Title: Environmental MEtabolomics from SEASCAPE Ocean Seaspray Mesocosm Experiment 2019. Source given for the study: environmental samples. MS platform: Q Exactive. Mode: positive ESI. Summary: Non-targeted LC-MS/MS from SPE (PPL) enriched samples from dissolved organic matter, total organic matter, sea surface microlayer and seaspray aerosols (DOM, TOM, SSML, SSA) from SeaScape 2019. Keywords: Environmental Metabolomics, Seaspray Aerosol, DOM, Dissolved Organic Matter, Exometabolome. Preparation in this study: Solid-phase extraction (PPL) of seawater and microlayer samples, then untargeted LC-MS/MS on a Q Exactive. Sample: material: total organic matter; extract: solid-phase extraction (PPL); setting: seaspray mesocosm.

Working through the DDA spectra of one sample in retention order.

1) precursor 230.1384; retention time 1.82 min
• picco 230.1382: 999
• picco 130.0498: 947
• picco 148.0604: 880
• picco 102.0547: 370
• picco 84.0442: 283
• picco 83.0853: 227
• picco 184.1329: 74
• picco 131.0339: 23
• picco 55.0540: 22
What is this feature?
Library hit: O=C(O)CCC(NC1CCCCC1)C(=O)O; C11H19NO4; [M+H]+.
Annotated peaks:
- 55.0540: C4H7+ (C7H13NO4 lost)
- 83.0853: C6H11+ (piece *C1CCCCC1)
- 84.0442: C4H6NO+ (C7H14O3 lost)
- 102.0547: C4H8NO2+ (C7H12O2 lost)
- 130.0498: C5H8NO3+ (C6H12O lost)
- 131.0339: C5H7O4+ (piece *C(CCC(=O)O)C(=O)O)
- 148.0604: C5H10NO4+ (piece *NC(CCC(=O)O)C(=O)O)
- 184.1329: C10H18NO2+ (CH2O2 lost)
- 230.1382: precursor

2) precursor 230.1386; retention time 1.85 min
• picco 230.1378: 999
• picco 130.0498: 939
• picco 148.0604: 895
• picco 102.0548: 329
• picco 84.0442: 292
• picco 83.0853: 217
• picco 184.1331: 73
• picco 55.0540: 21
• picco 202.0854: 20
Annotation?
Level 2: C11H19NO4 | [M+H]+ | O=C(O)CCC(NC1CCCCC1)C(=O)O.
Annotated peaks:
- 55.0540: C4H7+ (C7H13NO4 lost)
- 83.0853: C6H11+ (piece *C1CCCCC1)
- 84.0442: C4H6NO+ (C7H14O3 lost)
- 102.0548: C4H8NO2+ (C7H12O2 lost)
- 130.0498: C5H8NO3+ (C6H12O lost)
- 148.0604: C5H10NO4+ (piece *NC(CCC(=O)O)C(=O)O)
- 184.1331: C10H18NO2+ (CH2O2 lost)
- 230.1378: precursor

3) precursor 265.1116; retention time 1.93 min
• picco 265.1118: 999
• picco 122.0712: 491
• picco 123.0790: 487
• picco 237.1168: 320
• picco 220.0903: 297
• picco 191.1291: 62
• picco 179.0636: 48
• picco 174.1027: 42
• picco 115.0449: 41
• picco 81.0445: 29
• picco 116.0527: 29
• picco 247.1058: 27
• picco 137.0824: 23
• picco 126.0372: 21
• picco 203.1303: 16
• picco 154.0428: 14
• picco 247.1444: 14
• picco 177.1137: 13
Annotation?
Ion formula C12H17N4OS+; adduct and structure open.
Annotated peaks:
- 81.0445: C4H5N2+ (C8H12N2OS lost)
- 116.0527: C5H10NS+ (C7H7N3O lost)
- 122.0712: C6H8N3+ (C6H9NOS lost)
- 123.0790: C6H9N3+•
- 126.0372: C6H8NS+ (C6H9N3O lost)
- 137.0824: C6H9N4+ (C6H8OS lost)
- 174.1027: C10H12N3+ (C2H5NOS lost)
- 179.0636: C9H11N2S+ (C3H6N2O lost)
- 191.1291: C10H15N4+ (C2H2OS lost)
- 220.0903: C11H14N3S+ (CH3NO lost)
- 237.1168: C11H17N4S+ (CO lost)
- 265.1118: precursor

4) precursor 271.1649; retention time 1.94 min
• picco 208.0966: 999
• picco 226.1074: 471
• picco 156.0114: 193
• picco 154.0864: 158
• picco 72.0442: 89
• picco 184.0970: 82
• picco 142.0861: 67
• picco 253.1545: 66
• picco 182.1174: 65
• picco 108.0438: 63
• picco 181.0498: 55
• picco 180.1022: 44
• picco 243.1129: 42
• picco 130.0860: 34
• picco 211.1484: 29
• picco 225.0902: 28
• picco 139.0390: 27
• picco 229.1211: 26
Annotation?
Best ion formula, uncertain: C13H23N2O4+.
Annotated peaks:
- 72.0442: C3H6NO+ (C10H17NO3 lost)
- 108.0438: C6H6NO+ (C7H17NO3 lost)
- 142.0861: C7H12NO2+ (C6H11NO2 lost)
- 154.0864: C8H12NO2+ (C5H11NO2 lost)
- 180.1022: C10H14NO2+ (C3H9NO2 lost)
- 182.1174: C10H16NO2+ (C3H7NO2 lost)
- 184.0970: C9H14NO3+ (C4H9NO lost)
- 208.0966: C11H14NO3+ (C2H9NO lost)
- 226.1074: C11H16NO4+ (C2H7N lost)
- 253.1545: C13H21N2O3+ (H2O lost)

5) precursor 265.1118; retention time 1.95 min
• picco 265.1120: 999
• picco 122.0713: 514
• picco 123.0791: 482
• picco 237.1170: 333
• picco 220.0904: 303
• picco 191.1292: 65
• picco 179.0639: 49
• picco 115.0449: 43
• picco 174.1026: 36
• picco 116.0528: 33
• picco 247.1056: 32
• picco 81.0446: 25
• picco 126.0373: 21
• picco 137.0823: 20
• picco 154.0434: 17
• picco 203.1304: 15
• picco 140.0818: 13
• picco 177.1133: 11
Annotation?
Ion formula C12H17N4OS+; adduct and structure open.
Annotated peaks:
- 81.0446: C4H5N2+ (C8H12N2OS lost)
- 116.0528: C5H10NS+ (C7H7N3O lost)
- 122.0713: C6H8N3+ (C6H9NOS lost)
- 123.0791: C6H9N3+•
- 126.0373: C6H8NS+ (C6H9N3O lost)
- 174.1026: C10H12N3+ (C2H5NOS lost)
- 179.0639: C9H11N2S+ (C3H6N2O lost)
- 191.1292: C10H15N4+ (C2H2OS lost)
- 220.0904: C11H14N3S+ (CH3NO lost)
- 237.1170: C11H17N4S+ (CO lost)
- 265.1120: precursor
